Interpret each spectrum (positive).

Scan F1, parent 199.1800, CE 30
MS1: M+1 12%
74.097, 100 C4H12N+
199.181, 98 precursor
73.040, 53 C2H5N2O+
100.076, 34 C5H10NO+
83.086, 16 C6H11+
69.071, 9 C5H9+
111.118, 8 C8H15+
72.045, 8 C3H6NO+
81.071, 6 C6H9+
71.050, 6 C4H7O+
121.101, 6 C9H13+
106.964, 6
163.148, 6
95.086, 5 C7H11+
57.070, 5 C4H9+
107.086, 5 C8H11+
182.190, 4
134.958, 4
Annotation: Likely formula C11H22N2O ([M+H]+, ion C11H23N2O+). Confidence 0.91. RT 711 s.
Possible structures for C11H22N2O [M+H]+ (probability): 10% 3-cyclohexyl-1,1-diethylurea, CCN(CC)C(=O)NC1CCCCC1; 90% other

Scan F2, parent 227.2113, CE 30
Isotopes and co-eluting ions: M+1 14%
73.040, 100 C2H5N2O+
227.212, 51 precursor
166.158, 12
61.041, 9
111.118, 8 C8H15+
97.102, 8 C7H13+
69.071, 8 C5H9+
83.086, 6 C6H11+
149.132, 5 C11H17+
212.164, 4
57.071, 4 C4H9+
71.086, 4
123.080, 4
81.071, 4
184.205, 4
167.162, 4
95.086, 3
109.101, 3
Annotation: The ion is C13H27N2O+. Confidence 0.99. RT 715 s.

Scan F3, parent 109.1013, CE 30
109.101, 100 precursor
67.055, 97 C5H7+
81.071, 45 C6H9+
55.055, 7 C4H7+
79.055, 6 C6H7+
65.039, 6 C5H5+
89.945, 5
Annotation: The ion is C8H13+. Confidence 1.00. RT 715 s.

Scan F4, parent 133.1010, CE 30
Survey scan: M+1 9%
105.071, 100 C8H9+
133.101, 73 precursor
88.022, 23
104.963, 22
56.943, 19
90.948, 10
118.943, 9
86.097, 9
93.070, 8 C7H9+
88.969, 8
72.938, 7
106.074, 7
74.953, 5
102.948, 4
122.974, 3
86.953, 3
91.055, 2
Annotation: The ion is C10H13+. Confidence 0.99. RT 717 s.

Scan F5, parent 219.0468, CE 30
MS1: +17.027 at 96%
141.001, 100 C6H5O2S+
219.048, 77 precursor
53.040, 23 C4H5+
95.049, 17 C6H7O+
137.107, 16
105.045, 14
73.066, 13
201.093, 6
57.070, 5
177.091, 4
122.107, 4
118.942, 3
90.056, 3
123.080, 3
86.097, 3
83.086, 3
Annotation: [M+H]+ of C12H10O2S: Diphenylsulfone, O=S(=O)(c1ccccc1)c1ccccc1. Confidence 0.90. RT 721 s.
Possible structures for C12H10O2S [M+H]+ (probability): 90% Diphenylsulfone, O=S(=O)(c1ccccc1)c1ccccc1; 10% other

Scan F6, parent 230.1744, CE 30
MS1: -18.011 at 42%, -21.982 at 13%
212.165, 100 C12H22NO2+
171.117, 43
166.160, 20 C11H20N+
149.132, 18 C11H17+
167.144, 14 C11H19O+
184.169, 12
194.153, 12
95.086, 10 C7H11+
213.168, 8
73.040, 7
81.071, 7 C6H9+
83.086, 6 C6H11+
111.081, 5 C7H11O+
121.101, 5 C9H13+
107.086, 4 C8H11+
177.127, 4
109.101, 4 C8H13+
135.116, 4
Annotation: The ion is C12H24NO3+. Confidence 1.00. RT 721 s.

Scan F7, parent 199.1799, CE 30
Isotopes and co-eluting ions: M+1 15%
74.097, 100 C4H12N+
199.181, 100 precursor
73.040, 45 C2H5N2O+
100.076, 33 C5H10NO+
83.086, 14 C6H11+
69.071, 14 C5H9+
121.101, 10 C9H13+
111.117, 10 C8H15+
72.045, 7 C3H6NO+
107.086, 7 C8H11+
152.970, 6
106.964, 6
95.086, 6 C7H11+
139.113, 6 C9H15O+
97.065, 5 C6H9O+
81.071, 5 C6H9+
71.050, 5 C4H7O+
85.065, 4 C5H9O+
Annotation: Likely formula C11H22N2O ([M+H]+, ion C11H23N2O+). Confidence 0.91. RT 722 s.
Possible structures for C11H22N2O [M+H]+ (probability): 10% 3-cyclohexyl-1,1-diethylurea, CCN(CC)C(=O)NC1CCCCC1; 90% other

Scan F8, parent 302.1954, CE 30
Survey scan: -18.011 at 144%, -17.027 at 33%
128.071, 100 C6H10NO2+
99.044, 69 C5H7O2+
113.060, 60 C6H9O2+
95.086, 54 C7H11+
88.076, 45 C4H10NO+
83.086, 37 C6H11+
72.895, 36
94.920, 33
97.102, 33 C7H13+
74.098, 32
Annotation: The ion is C15H28NO5+. Confidence 0.94. RT 723 s.
Possible structures for C15H27NO5 [M+H]+ (probability): 9% Asp-C11:0, CCCCCCCCCCC(=O)NC(CC(=O)O)C(=O)O (in silico); 4% Glu-C10:0, CCCCCCCCCC(=O)NC(CCC(=O)O)C(=O)O; 87% other

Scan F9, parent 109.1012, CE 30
67.055, 100 C5H7+
109.101, 98 precursor
81.071, 38 C6H9+
55.055, 8 C4H7+
Annotation: The ion is C8H13+. Confidence 1.00. RT 726 s.

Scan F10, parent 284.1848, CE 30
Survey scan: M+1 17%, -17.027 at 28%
95.086, 100 C7H11+
81.071, 76 C6H9+
69.071, 64 C5H9+
109.101, 64 C8H13+
83.086, 52 C6H11+
97.102, 42 C7H13+
135.118, 42 C10H15+
67.055, 40 C5H7+
89.060, 39
121.101, 33 C9H13+
57.071, 33 C4H9+
149.134, 29 C11H17+
265.248, 29
123.117, 29 C9H15+
226.218, 28
179.108, 27
111.082, 26
210.948, 23
Annotation: Likely formula C15H22O4 ([M+NH4]+, ion C15H26NO4+). Confidence 0.94. RT 726 s.

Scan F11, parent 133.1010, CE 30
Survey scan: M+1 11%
105.071, 100 C8H9+
133.101, 74 precursor
88.022, 32
104.963, 24
56.943, 20
90.948, 13
93.071, 12 C7H9+
118.942, 12
72.938, 11
86.097, 8
88.969, 7
74.954, 7
106.074, 7
102.948, 5
122.974, 4
91.055, 3
86.953, 2
106.944, 2
Annotation: The ion is C10H13+. Confidence 0.99. RT 728 s.

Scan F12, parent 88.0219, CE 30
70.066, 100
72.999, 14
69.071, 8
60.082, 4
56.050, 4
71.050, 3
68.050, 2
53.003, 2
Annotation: Unknown. RT 731 s.

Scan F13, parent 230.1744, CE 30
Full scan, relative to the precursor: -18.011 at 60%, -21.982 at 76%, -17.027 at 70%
212.164, 100 C12H22NO2+
149.132, 24 C11H17+
166.158, 23
151.149, 22 C11H19+
70.031, 22
95.086, 17 C7H11+
88.076, 13
109.101, 13 C8H13+
69.071, 12 C5H9+
194.154, 11 C12H20NO+
139.111, 11 C9H15O+
167.144, 11 C11H19O+
171.117, 11
107.086, 10 C8H11+
83.086, 10 C6H11+
81.071, 9 C6H9+
121.101, 9 C9H13+
184.169, 9 C11H22NO+
Annotation: The ion is C12H24NO3+. Confidence 1.00. RT 732 s.

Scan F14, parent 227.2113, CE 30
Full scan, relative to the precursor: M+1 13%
73.040, 100 C2H5N2O+
227.212, 78 precursor
210.185, 20 C13H24NO+
61.041, 11
83.086, 7 C6H11+
97.102, 6 C7H13+
69.071, 6 C5H9+
111.118, 6 C8H15+
95.086, 4
184.207, 4
71.086, 4
109.101, 3
57.071, 3
123.080, 3
121.101, 3
81.071, 2
169.087, 2
85.102, 2
Annotation: The ion is C13H27N2O+. Confidence 0.99. RT 736 s.

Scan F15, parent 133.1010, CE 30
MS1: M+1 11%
105.071, 100 C8H9+
133.101, 67 precursor
88.022, 34
104.963, 24
56.943, 17
90.948, 13
118.943, 10
88.969, 8
72.938, 8
86.097, 8
93.071, 7 C7H9+
74.953, 7
106.074, 5
122.974, 5
86.953, 3
91.055, 3
92.901, 2
102.948, 2
Annotation: The ion is C10H13+. Confidence 0.99. RT 738 s.

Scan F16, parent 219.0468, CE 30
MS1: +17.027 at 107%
141.001, 100 C6H5O2S+
219.048, 67 precursor
53.039, 25 C4H5+
95.049, 14 C6H7O+
137.107, 12
105.045, 11
73.066, 11
57.071, 6
159.118, 6
109.101, 5
83.086, 4
201.096, 4
55.055, 4
173.133, 3
177.127, 3
58.066, 3
69.061, 3
81.913, 3
Annotation: [M+H]+ of C12H10O2S: Diphenylsulfone, O=S(=O)(c1ccccc1)c1ccccc1. Confidence 0.90. RT 744 s.
Possible structures for C12H10O2S [M+H]+ (probability): 90% Diphenylsulfone, O=S(=O)(c1ccccc1)c1ccccc1; 10% other

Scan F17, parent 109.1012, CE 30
109.101, 100 precursor
67.055, 94 C5H7+
81.071, 40 C6H9+
70.979, 11
79.055, 7 C6H7+
55.055, 6 C4H7+
Annotation: The ion is C8H13+. Confidence 1.00. RT 747 s.

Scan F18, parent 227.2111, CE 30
73.040, 100 C2H5N2O+
227.212, 58 precursor
210.185, 30 C13H24NO+
95.086, 18 C7H11+
109.101, 18 C8H13+
83.086, 17 C6H11+
97.102, 15 C7H13+
209.155, 13
121.101, 13 C9H13+
61.041, 12
81.071, 12 C6H9+
69.071, 11 C5H9+
149.132, 10 C11H17+
123.080, 10 C8H11O+
90.977, 10
167.107, 9
184.098, 9
111.118, 9 C8H15+
Annotation: Likely formula C13H26N2O ([M+H]+, ion C13H27N2O+). Confidence 0.87. RT 747 s.

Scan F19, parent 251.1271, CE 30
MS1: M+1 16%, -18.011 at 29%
205.123, 100 C13H17O2+
233.117, 50
149.060, 48 C9H9O2+
98.985, 28
131.050, 17 C9H7O+
85.065, 13 C5H9O+
219.049, 9
121.066, 8 C8H9O+
86.069, 7
163.111, 6
123.080, 6 C8H11O+
141.001, 5
95.086, 4
169.085, 4
206.127, 3
150.064, 3
153.090, 3
147.118, 3
Annotation: Likely formula C14H18O4 ([M+H]+, ion C14H19O4+). Likely class: Organooxygen compounds. Confidence 0.94. RT 748 s.
Possible structures for C14H18O4 [M+H]+ (probability): 5% 5-(4-methoxy-3-methylphenyl)-3-methyl-5-oxopentanoic acid, COc1ccc(C(=O)CC(C)CC(=O)O)cc1C; 3% 5-(4-methoxy-2-methylphenyl)-3-methyl-5-oxopentanoic acid, COc1ccc(C(=O)CC(C)CC(=O)O)c(C)c1; 3% 5-(3-methoxy-4-methylphenyl)-3-methyl-5-oxopentanoic acid, COc1cc(C(=O)CC(C)CC(=O)O)ccc1C; 89% other

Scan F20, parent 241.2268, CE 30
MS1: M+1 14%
73.040, 100 C2H5N2O+
241.229, 38 precursor
129.102, 14 C6H13N2O+
61.041, 12
69.071, 11 C5H9+
83.086, 9 C6H11+
71.086, 8 C5H11+
97.102, 8 C7H13+
111.118, 7 C8H15+
125.133, 6 C9H17+
57.071, 6 C4H9+
198.222, 4 C13H28N+
85.102, 4 C6H13+
224.202, 4
95.086, 3
109.101, 2
81.071, 2
157.134, 2
Annotation: Likely formula C14H28N2O ([M+H]+, ion C14H29N2O+). Confidence 0.88. RT 750 s.
Possible structures for C14H28N2O [M+H]+ (probability): 8% 4-undecylimidazolidin-2-one, CCCCCCCCCCCC1CNC(=O)N1; 7% 5,5-dipentyl-1,3-diazinan-2-one, CCCCCC1(CCCCC)CNC(=O)NC1; 4% 4,5,6-tri(propan-2-yl)-1,3-diazepan-2-one, CC(C)C1CNC(=O)NC(C(C)C)C1C(C)C; 3% CCCCCC1(CCCCC)CCNC(=O)N1 (in silico); 78% other

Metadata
Organism or sample type: Homo sapiens
Instrument: Agilent 6545 QTOF
Run details: strain: MDA-MB-231; extract: 80% methanol; genotype: control (empty vector); material: breast cancer cells; chromatography: Reversed phase; Agilent InfityLab Poroshell 120 SB-C18 (100 x 2.1mm, 2.7um)
Study: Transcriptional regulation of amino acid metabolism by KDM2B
